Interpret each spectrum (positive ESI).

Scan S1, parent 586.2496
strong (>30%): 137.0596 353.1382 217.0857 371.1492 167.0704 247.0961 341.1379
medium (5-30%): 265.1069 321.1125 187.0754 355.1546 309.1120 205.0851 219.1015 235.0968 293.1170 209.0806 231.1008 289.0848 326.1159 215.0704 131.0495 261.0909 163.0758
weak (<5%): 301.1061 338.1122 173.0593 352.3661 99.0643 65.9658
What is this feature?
Main product ions: 217.0857 C13H13O3+, 167.0704 C9H11O3+, 137.0596 C8H9O2+. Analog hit: Olivil 4'-O-glucoside | COc1cc(C2OCC(O)(Cc3ccc(OC4OC(CO)C(O)C(O)C4O)c(OC)c3)C2CO)ccc1O | [M+NH4]+ | delta +30.0106 | +CH2O. Likely C27H36O13, observed as [M+NH4]+. Treat the relationship as a lead only. Retention 239 s.

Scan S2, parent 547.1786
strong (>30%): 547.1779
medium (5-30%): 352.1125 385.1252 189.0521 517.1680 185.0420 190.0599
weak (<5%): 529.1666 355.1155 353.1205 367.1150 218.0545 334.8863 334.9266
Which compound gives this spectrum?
Main product ions: 385.1252 C19H22NaO7+, 189.0521 C9H10NaO3+. Likely formula C25H32O12 ([M+Na]+, ion C25H32NaO12+). Retention 256 s.
Chance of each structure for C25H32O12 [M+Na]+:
  COc1cc(C(=O)C(CO)Oc2ccc(CCCO)cc2OC2OC(CO)C(O)C(O)C2O)ccc1O (in silico) 17%
  other 83%

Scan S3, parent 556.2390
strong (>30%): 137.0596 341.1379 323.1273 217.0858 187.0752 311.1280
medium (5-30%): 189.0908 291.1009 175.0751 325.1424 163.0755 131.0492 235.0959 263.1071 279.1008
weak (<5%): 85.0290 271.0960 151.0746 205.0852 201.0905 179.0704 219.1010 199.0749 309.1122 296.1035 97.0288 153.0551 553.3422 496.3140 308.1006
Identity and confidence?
Main product ions: 217.0858 C13H13O3+, 137.0596 C8H9O2+. [M+NH4]+ of C26H34O12: COc1cc(C(O)C2COC(c3ccc(OC4OC(CO)C(O)C(O)C4O)c(OC)c3)C2CO)ccc1O, or an isomer much like it. Likely class: Lignan glycosides. Retention 241 s.
Chance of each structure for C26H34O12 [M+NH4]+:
  olivil 4-O-glucopyranoside, COc1cc(CC2(O)COC(c3ccc(OC4OC(CO)C(O)C(O)C4O)c(OC)c3)C2CO)ccc1O 8%
  COc1cc(C(O)C2COC(c3ccc(OC4OC(CO)C(O)C(O)C4O)c(OC)c3)C2CO)ccc1O 8%
  Olivil 4'-O-glucoside, COc1cc(C2OCC(O)(Cc3ccc(OC4OC(CO)C(O)C(O)C4O)c(OC)c3)C2CO)ccc1O 6%
  COc1cc2c(cc1O)CC(O)(CO)C(CO)C2c1ccc(OC2OC(CO)C(O)C(O)C2O)c(OC)c1 5%
  Tanegoside (Not validated), COc1cc(C2OCC(C(OC3OC(CO)C(O)C(O)C3O)c3ccc(O)c(OC)c3)C2CO)ccc1O 4%
  other 69%

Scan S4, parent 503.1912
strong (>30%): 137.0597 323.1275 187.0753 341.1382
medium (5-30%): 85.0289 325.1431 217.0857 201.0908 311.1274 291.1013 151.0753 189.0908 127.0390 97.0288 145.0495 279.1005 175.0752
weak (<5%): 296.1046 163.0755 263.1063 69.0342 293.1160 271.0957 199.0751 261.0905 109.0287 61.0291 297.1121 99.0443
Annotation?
Fragment formulas: 323.1275 C20H19O4+, 187.0753 C12H11O2+, 137.0597 C8H9O2+. Ion formula C26H31O10+; adduct and structure open. Retention 243 s.

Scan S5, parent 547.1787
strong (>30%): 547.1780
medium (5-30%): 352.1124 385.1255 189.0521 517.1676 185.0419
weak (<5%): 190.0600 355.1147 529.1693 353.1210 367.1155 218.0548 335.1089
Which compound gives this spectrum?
Assigned ions: 517.1676 C24H30NaO11+, 385.1255 C19H22NaO7+, 189.0521 C9H10NaO3+, 185.0419 C6H10NaO5+. Likely formula C25H32O12 ([M+Na]+, ion C25H32NaO12+). Retention 257 s.
Chance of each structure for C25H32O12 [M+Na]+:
  COc1cc(C(=O)C(CO)Oc2ccc(CCCO)cc2OC2OC(CO)C(O)C(O)C2O)ccc1O (in silico) 17%
  other 83%

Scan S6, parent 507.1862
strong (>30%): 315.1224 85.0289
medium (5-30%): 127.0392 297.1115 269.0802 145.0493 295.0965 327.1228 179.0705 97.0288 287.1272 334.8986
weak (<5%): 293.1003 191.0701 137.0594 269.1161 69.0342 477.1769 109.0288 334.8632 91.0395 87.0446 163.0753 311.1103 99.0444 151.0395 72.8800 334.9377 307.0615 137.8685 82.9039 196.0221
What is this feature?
Fragment formulas: 315.1224 C18H19O5+, 127.0392 C6H7O3+, 85.0289 C4H5O2+. Ion formula C25H31O11+; adduct and structure open. Likely class: 2-arylbenzofuran flavonoids. Retention 257 s.

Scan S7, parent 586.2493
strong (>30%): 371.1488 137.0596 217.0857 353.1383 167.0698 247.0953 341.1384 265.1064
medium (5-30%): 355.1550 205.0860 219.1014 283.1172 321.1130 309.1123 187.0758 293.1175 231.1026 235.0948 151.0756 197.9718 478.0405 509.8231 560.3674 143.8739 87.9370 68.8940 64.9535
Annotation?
Fragment formulas: 265.1064 C14H17O5+, 217.0857 C13H13O3+, 167.0698 C9H11O3+, 137.0596 C8H9O2+. Level 3: related to the [M+NH4]+ ion of Cycloolivil glucoside, COc1cc2c(cc1O)C(c1ccc(OC3OC(CO)C(O)C(O)C3O)c(OC)c1)C(CO)C(O)(CO)C2, with +CH2O (+30.0106 Da). Formula C27H36O13, [M+NH4]+. Treat the relationship as a lead only. Retention 237 s.

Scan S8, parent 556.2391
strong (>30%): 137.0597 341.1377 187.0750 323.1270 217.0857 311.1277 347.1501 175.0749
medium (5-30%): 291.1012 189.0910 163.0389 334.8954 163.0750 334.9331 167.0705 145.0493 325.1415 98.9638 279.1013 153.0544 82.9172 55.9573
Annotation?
[M+NH4]+ of C26H34O12: COc1cc(C(O)C2COC(c3ccc(OC4OC(CO)C(O)C(O)C4O)c(OC)c3)C2CO)ccc1O, or an isomer much like it. Likely class: Lignan glycosides. Retention 239 s.
Chance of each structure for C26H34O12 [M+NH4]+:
  olivil 4-O-glucopyranoside, COc1cc(CC2(O)COC(c3ccc(OC4OC(CO)C(O)C(O)C4O)c(OC)c3)C2CO)ccc1O 8%
  COc1cc(C(O)C2COC(c3ccc(OC4OC(CO)C(O)C(O)C4O)c(OC)c3)C2CO)ccc1O 8%
  Olivil 4'-O-glucoside, COc1cc(C2OCC(O)(Cc3ccc(OC4OC(CO)C(O)C(O)C4O)c(OC)c3)C2CO)ccc1O 6%
  COc1cc2c(cc1O)CC(O)(CO)C(CO)C2c1ccc(OC2OC(CO)C(O)C(O)C2O)c(OC)c1 5%
  Tanegoside (Not validated), COc1cc(C2OCC(C(OC3OC(CO)C(O)C(O)C3O)c3ccc(O)c(OC)c3)C2CO)ccc1O 4%
  other 69%

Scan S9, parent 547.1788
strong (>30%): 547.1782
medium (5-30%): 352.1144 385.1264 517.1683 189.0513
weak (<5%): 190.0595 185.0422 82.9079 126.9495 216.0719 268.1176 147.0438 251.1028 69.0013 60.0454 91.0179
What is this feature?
Assigned ions: 517.1683 C24H30NaO11+, 385.1264 C19H22NaO7+, 185.0422 C6H10NaO5+, 147.0438 C9H7O2+. Likely formula C25H32O12 ([M+Na]+, ion C25H32NaO12+). Retention 244 s.
Chance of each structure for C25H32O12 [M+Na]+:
  COc1cc(C(=O)C(CO)Oc2ccc(CCCO)cc2OC2OC(CO)C(O)C(O)C2O)ccc1O (in silico) 17%
  other 83%

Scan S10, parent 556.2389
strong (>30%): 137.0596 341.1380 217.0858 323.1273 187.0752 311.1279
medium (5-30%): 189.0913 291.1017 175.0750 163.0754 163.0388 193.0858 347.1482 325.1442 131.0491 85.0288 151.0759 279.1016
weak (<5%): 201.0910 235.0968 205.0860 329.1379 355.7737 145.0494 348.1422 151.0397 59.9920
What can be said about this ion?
Fragment formulas: 217.0858 C13H13O3+, 189.0913 C12H13O2+, 187.0752 C12H11O2+, 137.0596 C8H9O2+. [M+NH4]+ of C26H34O12: COc1cc(C(O)C2COC(c3ccc(OC4OC(CO)C(O)C(O)C4O)c(OC)c3)C2CO)ccc1O, or an isomer much like it. Likely class: Lignan glycosides. Retention 243 s.
Chance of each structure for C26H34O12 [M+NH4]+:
  olivil 4-O-glucopyranoside, COc1cc(CC2(O)COC(c3ccc(OC4OC(CO)C(O)C(O)C4O)c(OC)c3)C2CO)ccc1O 8%
  COc1cc(C(O)C2COC(c3ccc(OC4OC(CO)C(O)C(O)C4O)c(OC)c3)C2CO)ccc1O 8%
  Olivil 4'-O-glucoside, COc1cc(C2OCC(O)(Cc3ccc(OC4OC(CO)C(O)C(O)C4O)c(OC)c3)C2CO)ccc1O 6%
  COc1cc2c(cc1O)CC(O)(CO)C(CO)C2c1ccc(OC2OC(CO)C(O)C(O)C2O)c(OC)c1 5%
  Tanegoside (Not validated), COc1cc(C2OCC(C(OC3OC(CO)C(O)C(O)C3O)c3ccc(O)c(OC)c3)C2CO)ccc1O 4%
  other 69%

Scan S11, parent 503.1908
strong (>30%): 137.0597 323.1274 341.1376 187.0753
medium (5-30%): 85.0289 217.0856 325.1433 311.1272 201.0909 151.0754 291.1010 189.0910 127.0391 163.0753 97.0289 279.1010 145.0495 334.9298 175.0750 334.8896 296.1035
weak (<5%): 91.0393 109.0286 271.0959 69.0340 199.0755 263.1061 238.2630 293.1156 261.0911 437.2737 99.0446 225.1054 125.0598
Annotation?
Fragments: 323.1274 C20H19O4+, 137.0597 C8H9O2+. Ion formula C26H31O10+; adduct and structure open. Retention 240 s.

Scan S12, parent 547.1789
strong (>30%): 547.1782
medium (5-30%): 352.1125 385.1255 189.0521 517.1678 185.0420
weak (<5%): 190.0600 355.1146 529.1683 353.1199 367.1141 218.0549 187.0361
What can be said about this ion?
Peaks explained: 385.1255 C19H22NaO7+, 189.0521 C9H10NaO3+. Likely formula C25H32O12 ([M+Na]+, ion C25H32NaO12+). Retention 258 s.
Chance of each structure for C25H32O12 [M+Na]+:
  COc1cc(C(=O)C(CO)Oc2ccc(CCCO)cc2OC2OC(CO)C(O)C(O)C2O)ccc1O (in silico) 17%
  other 83%

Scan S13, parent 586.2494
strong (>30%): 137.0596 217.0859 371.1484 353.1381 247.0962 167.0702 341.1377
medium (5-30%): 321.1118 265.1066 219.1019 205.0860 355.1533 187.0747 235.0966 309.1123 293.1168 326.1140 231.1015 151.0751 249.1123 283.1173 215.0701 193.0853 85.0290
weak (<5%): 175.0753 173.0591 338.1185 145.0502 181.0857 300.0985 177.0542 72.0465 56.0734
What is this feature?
Main product ions: 247.0962 C14H15O4+, 217.0859 C13H13O3+, 137.0596 C8H9O2+. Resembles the [M+NH4]+ spectrum of Olivil 4'-O-glucoside (COc1cc(C2OCC(O)(Cc3ccc(OC4OC(CO)C(O)C(O)C4O)c(OC)c3)C2CO)ccc1O, m/z 556.2389); the precursor differs by +CH2O. Ion C27H40NO13+, neutral C27H36O13. Treat the relationship as a lead only. Retention 241 s.

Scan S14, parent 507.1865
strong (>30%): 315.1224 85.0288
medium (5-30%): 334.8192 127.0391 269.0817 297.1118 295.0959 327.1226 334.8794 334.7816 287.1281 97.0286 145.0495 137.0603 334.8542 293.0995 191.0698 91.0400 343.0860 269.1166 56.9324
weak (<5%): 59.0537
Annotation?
Fragments: 315.1224 C18H19O5+, 127.0391 C6H7O3+, 85.0288 C4H5O2+. Ion formula C25H31O11+; adduct and structure open. Likely class: 2-arylbenzofuran flavonoids. Retention 259 s.

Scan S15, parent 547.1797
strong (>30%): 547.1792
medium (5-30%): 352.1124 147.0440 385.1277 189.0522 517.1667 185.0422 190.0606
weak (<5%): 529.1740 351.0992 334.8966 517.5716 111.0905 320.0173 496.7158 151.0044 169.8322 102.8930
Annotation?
Likely formula C25H32O12 ([M+Na]+, ion C25H32NaO12+). Retention 247 s.
Chance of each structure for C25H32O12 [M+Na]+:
  COc1cc(C(=O)C(CO)Oc2ccc(CCCO)cc2OC2OC(CO)C(O)C(O)C2O)ccc1O (in silico) 17%
  other 83%

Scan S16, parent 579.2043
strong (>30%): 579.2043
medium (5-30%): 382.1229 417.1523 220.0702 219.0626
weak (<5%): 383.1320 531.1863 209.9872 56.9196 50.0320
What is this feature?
Likely formula C26H36O13 ([M+Na]+, ion C26H36NaO13+). Likely class: Lignan glycosides. Retention 243 s.

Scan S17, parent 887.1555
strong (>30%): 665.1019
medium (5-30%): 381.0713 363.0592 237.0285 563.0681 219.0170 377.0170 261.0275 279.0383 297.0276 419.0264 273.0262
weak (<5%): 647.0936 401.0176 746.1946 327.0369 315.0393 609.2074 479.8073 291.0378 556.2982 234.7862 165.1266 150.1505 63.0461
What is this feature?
Unknown. Retention 246 s.

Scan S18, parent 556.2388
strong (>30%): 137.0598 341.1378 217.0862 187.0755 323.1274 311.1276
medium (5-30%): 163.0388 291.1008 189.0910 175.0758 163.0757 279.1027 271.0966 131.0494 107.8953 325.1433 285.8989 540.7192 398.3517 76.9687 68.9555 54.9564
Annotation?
Fragment formulas: 217.0862 C13H13O3+, 187.0755 C12H11O2+, 137.0598 C8H9O2+. [M+NH4]+ of C26H34O12: COc1cc(C(O)C2COC(c3ccc(OC4OC(CO)C(O)C(O)C4O)c(OC)c3)C2CO)ccc1O, or an isomer much like it. Likely class: Lignan glycosides. Retention 234 s.
Chance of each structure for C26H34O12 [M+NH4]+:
  olivil 4-O-glucopyranoside, COc1cc(CC2(O)COC(c3ccc(OC4OC(CO)C(O)C(O)C4O)c(OC)c3)C2CO)ccc1O 8%
  COc1cc(C(O)C2COC(c3ccc(OC4OC(CO)C(O)C(O)C4O)c(OC)c3)C2CO)ccc1O 8%
  Olivil 4'-O-glucoside, COc1cc(C2OCC(O)(Cc3ccc(OC4OC(CO)C(O)C(O)C4O)c(OC)c3)C2CO)ccc1O 6%
  COc1cc2c(cc1O)CC(O)(CO)C(CO)C2c1ccc(OC2OC(CO)C(O)C(O)C2O)c(OC)c1 5%
  Tanegoside (Not validated), COc1cc(C2OCC(C(OC3OC(CO)C(O)C(O)C3O)c3ccc(O)c(OC)c3)C2CO)ccc1O 4%
  other 69%

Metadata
Organism: Sanguisorba minor
Mass spectrometer: Orbitrap Fusion
Study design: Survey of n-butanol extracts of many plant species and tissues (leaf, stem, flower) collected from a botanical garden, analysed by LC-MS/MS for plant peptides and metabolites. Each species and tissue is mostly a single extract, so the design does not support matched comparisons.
Material: stem
Setting: botanical garden, adult live plants
Data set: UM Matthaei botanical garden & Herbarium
Tags: Plant peptides
